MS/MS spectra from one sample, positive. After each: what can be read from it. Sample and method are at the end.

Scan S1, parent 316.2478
- s (> 50 %): 85.0285 [C4H5O2+]
- m (15–50 %): 316.2479 [precursor]
- w (≤ 15 %): 60.0812 [C3H10N+] / 86.0318 / 95.0856 [C7H11+] / 131.0857 [C10H11+] / 133.1014 [C10H13+] / 155.1431 [C10H19O+] / 197.1326 / 253.1949 / 257.1744 [C14H25O4+ (C3H9N lost)] / 271.2052 / 299.2003
Assignment: acylcarnitine; CAR 10:0; C17H33NO4; [M+H]+. Branching and the place of the chain on the backbone are not determined. tR 4.1 min.

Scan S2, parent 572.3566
- s (> 50 %): 136.0759 [C8H10NO+] / 182.0814 [C9H12NO3+]
- m (15–50 %): 95.0855 [C7H11+] / 165.0547 [C9H9O3+] / 209.1329 [C16H17+] / 319.2418 [C24H31+] / 337.2514 [C24H33O+] / 338.2571 / 518.3291 [C33H44NO4+ (3 H2O lost)]
- w (≤ 15 %): 81.0708 [C6H9+] / 86.0973 / 107.0867 / 109.1026 / 121.1026 / 133.1030 / 145.1035 / 147.1188 / 159.1190 / 171.1191 / 183.0874 / 184.0761 / 199.1517 / 213.1643 [C16H21+] / 227.1443 [C16H19O+] / 227.1830 / 258.1898 / 264.1277 / 519.3322
Assignment: C33H49NO7, [M+H]+: Tyr-CA or an isomer (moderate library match). CC(CCC(=O)NC(Cc1ccc(O)cc1)C(=O)O)C1CCC2C3C(O)CC4CC(O)CCC4(C)C3CC(O)C12C Alternative with the same formula: Tyr-aMCA (CC(CCC(=O)NC(Cc1ccc(O)cc1)C(=O)O)C1CCC2C3C(O)C(O)C4CC(O)CCC4(C)C3CCC12C). tR 4.2 min.

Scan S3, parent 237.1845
- s (> 50 %): 95.0855 [C7H11+] / 109.1013 [C8H13+]
- m (15–50 %): 67.0545 [C5H7+] / 69.0702 [C5H9+] / 81.0700 [C6H9+] / 107.0856 [C8H11+] / 121.1013 [C9H13+] / 123.1169 [C9H15+] / 177.1639 [C13H21+ (C2H4O2 lost)] / 237.1846 [precursor]
- w (≤ 15 %): 55.0551 [C4H7+] / 57.0704 [C4H9+] / 83.0856 [C6H11+] / 93.0699 [C7H9+] / 96.0898 / 97.1012 [C7H13+] / 105.0708 [C8H9+] / 110.1046 / 119.0870 / 122.1061 / 135.0822 / 135.1171 [C10H15+] / 137.1329 [C10H17+] / 159.1171 [C12H15+ (C3H10O2 lost)] / 163.1119 [C11H15O+ (C4H10O lost)] / 177.1276 [C12H17O+ (C3H8O lost)] / 219.1745 [C15H23O+ (H2O lost)] / 224.1282
Assignment: Ion formula C15H25O2+; adduct and structure open. tR 4.4 min.

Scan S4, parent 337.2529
- s (> 50 %): 337.2525 [precursor]
- m (15–50 %): 209.1325 [C16H17+] / 227.1430 [C16H19O+] / 255.1739 [C18H23O+ (C6H10 lost)] / 309.2565 [C23H33+ (CO lost)] / 319.2417 [C24H31+ (H2O lost)]
- w (≤ 15 %): 81.0700 [C6H9+] / 93.0698 [C7H9+] / 95.0855 [C7H11+] / 105.0699 [C8H9+] / 107.0855 [C8H11+] / 109.1012 [C8H13+] / 119.0855 [C9H11+] / 121.1013 [C9H13+] / 131.0857 [C10H11+] / 135.1169 [C10H15+] / 145.1012 [C11H13+] / 147.1169 [C11H15+] / 159.1167 [C12H15+] / 171.1167 [C13H15+] / 183.1169 [C14H15+] / 199.1483 [C15H19+] / 211.1483 [C16H19+] / 223.1481 [C17H19+] / 225.1635 [C17H21+] / 237.1634 [C18H21+] / 293.2261 [C22H29+ (C2H4O lost)] / 320.2454
Assignment: Ion formula C24H33O+; adduct and structure open. tR 4.8 min.

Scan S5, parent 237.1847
- s (> 50 %): 105.0335 [C7H5O+] / 163.0752 / 237.1846 [precursor]
- m (15–50 %): 177.1638 [C13H21+ (C2H4O2 lost)]
- w (≤ 15 %): 55.0551 [C4H7+] / 59.0495 [C3H7O+] / 67.0545 [C5H7+] / 69.0707 [C5H9+] / 79.0544 [C6H7+] / 81.0699 [C6H9+] / 91.0550 [C7H7+] / 93.0699 [C7H9+] / 95.0854 [C7H11+] / 105.0708 [C8H9+] / 107.0858 [C8H11+] / 109.1024 / 121.1026 / 125.0604 [C7H9O2+] / 133.1022 / 135.0820 / 178.1699 / 224.1243
Assignment: Ion formula C15H25O2+; adduct and structure open. tR 3.8 min.
Chance of each structure for C15H24O2 [M+H]+: beta-Ionyl acetate, CC(=O)OC(C)C=CC1=C(C)CCCC1(C)C (0.14); [4-(4-methylpent-3-enyl)cyclohex-3-en-1-yl]methyl acetate, CC(=O)OCC1CC=C(CCC=C(C)C)CC1 (0.07); CC(=O)OCC1CCC=C(CCC=C(C)C)C1 (0.06); something else (0.73)

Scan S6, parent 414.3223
- s (> 50 %): 85.0284 [C4H5O2+] / 414.3210 [precursor]
- m (15–50 %): 60.0812 [C3H10N+] / 81.0700 [C6H9+] / 95.0855 [C7H11+] / 107.0855 [C8H11+] / 109.1012 [C8H13+] / 119.0856 [C9H11+] / 121.1012 [C9H13+] / 123.1168 [C9H15+] / 133.1014 [C10H13+] / 135.1169 [C10H15+] / 147.1169 [C11H15+] / 159.1169 [C12H15+] / 161.1325 [C12H17+] / 357.2784 / 397.3126
- w (≤ 15 %): 67.0545 [C5H7+] / 69.0702 [C5H9+] / 83.0856 [C6H11+] / 97.1011 [C7H13+] / 141.1275 [C9H17O+] / 145.1013 [C11H13+] / 175.1484 [C13H19+] / 217.1953 [C16H25+] / 355.2630 / 395.2944 / 396.2971
Assignment: Fragments are those of a acylcarnitine. Mass fits CAR 16:1;O, C23H43NO5, as [M+H]+. tR 4.7 min.

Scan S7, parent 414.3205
- s (> 50 %): 85.0285 [C4H5O2+] / 414.3214 [precursor]
- w (≤ 15 %): 55.0551 [C4H7+] / 60.0812 [C3H10N+] / 67.0551 [C5H7+] / 69.0702 [C5H9+] / 81.0699 [C6H9+] / 83.0863 [C6H11+] / 93.0708 [C7H9+] / 95.0855 [C7H11+] / 97.1012 [C7H13+] / 105.0711 / 107.0856 [C8H11+] / 109.1013 [C8H13+] / 119.0870 / 121.1016 [C9H13+] / 133.1029 / 135.1184 / 145.1035 / 147.1186 / 159.1189 / 161.1347 / 258.1718 / 280.2625 [C18H34NO+] / 355.2694 / 395.3014 / 396.3001 / 397.3154
Assignment: Fragments are those of a acylcarnitine. Mass fits CAR 16:1;O, C23H43NO5, as [M+H]+. The places of the oxygens and of any double bond are not determined. tR 4.3 min.

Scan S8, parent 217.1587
- s (> 50 %): 161.0960 [C11H13O+ (C4H8 lost)]
- m (15–50 %): 162.0993 / 217.1586 [precursor]
- w (≤ 15 %): 71.0858 [C5H11+] / 147.0805 [C10H11O+ (C5H10 lost)] / 175.1118 [C12H15O+ (C3H6 lost)]
Assignment: Ion formula C15H21O+; adduct and structure open. tR 4.6 min.

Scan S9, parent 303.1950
- s (> 50 %): 257.1896 [C18H25O+ (CH2O2 lost)] / 303.1952 [precursor]
- m (15–50 %): 123.0805 / 131.0857 [C10H11+] / 147.1169 [C11H15+] / 149.0961 [C10H13O+] / 239.1792 [C18H23+ (CH2O2 + H2O lost)] / 258.1929
- w (≤ 15 %): 81.0685 / 95.0839 / 105.0683 / 107.0840 / 109.0997 / 119.0840 / 121.0997 / 133.1013 [C10H13+] / 135.1169 [C10H15+] / 145.1014 [C11H13+] / 147.0804 [C10H11O+] / 149.1327 / 151.1117 / 163.1115 [C11H15O+] / 175.1119 [C12H15O+] / 180.1020 / 183.1168 [C14H15+] / 193.1225 / 213.1638 [C16H21+ (C3H6O3 lost)] / 285.1843 [C19H25O2+ (H2O lost)]
Assignment: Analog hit: 7-hydroxy-1,4a-dimethyl-9-oxo-7-propan-2-yl-2,3,4,4b,5,6,10,10a-octahydrophenanthrene-1-carboxylic acid | CC(C)C1(O)C=C2C(=O)CC3C(C)(C(=O)O)CCCC3(C)C2CC1 | [M+H-H2O]+ | delta -14.0157 | -CH2. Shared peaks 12, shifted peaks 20. That gives C19H27O3+. The link is tentative. tR 4.8 min.

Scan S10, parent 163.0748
- s (> 50 %): 105.0335 [C7H5O+ (C3H6O lost)]
- m (15–50 %): 163.0752 [precursor]
- w (≤ 15 %): 106.0368 / 131.0492 [C9H7O+ (CH4O lost)] / 139.9825
Assignment: Ion formula C10H11O2+; adduct and structure open. tR 3.7 min.
Chance of each structure for C10H10O2 [M+H]+: Allyl benzoate, C=CCOC(=O)c1ccccc1 (0.29); Benzoylacetone, CC(=O)CC(=O)c1ccccc1 (0.05); something else (0.66)

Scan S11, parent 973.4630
- s (> 50 %): 371.2578 [C24H35O3+]
- m (15–50 %): 353.2471 [C24H33O2+] / 372.2611
- w (≤ 15 %): 335.2359 [C24H31O+] / 354.2503 / 389.2676 [C24H37O4+]
Assignment: Ion formula C48H77O16S2+; adduct and structure open. Likely class: Steroids and steroid derivatives. This ion alone may not settle the call. tR 3.7 min.

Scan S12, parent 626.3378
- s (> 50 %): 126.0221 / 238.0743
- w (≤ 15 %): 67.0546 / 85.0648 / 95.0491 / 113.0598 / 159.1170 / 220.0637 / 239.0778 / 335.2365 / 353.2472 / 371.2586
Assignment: Not annotated. tR 3.9 min.

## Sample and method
Organism: Mus musculus
MS platform: Q-Exactive
Preparation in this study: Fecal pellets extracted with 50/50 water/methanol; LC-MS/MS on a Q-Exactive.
Setting: On counter
Dose: 6 weeks
Treatment: room air control
Medium: high-fat diet
Latitude and longitude as deposited: 32.84 N, 117.26 W
Cage: 8
Material: feces
Genotype: LDLR knockout
Time: collection 12
Extract: 50/50 water/methanol
Dataset: Mouse Fecal Metabolites
Keywords: Mouse, Fecal, Feces
Repository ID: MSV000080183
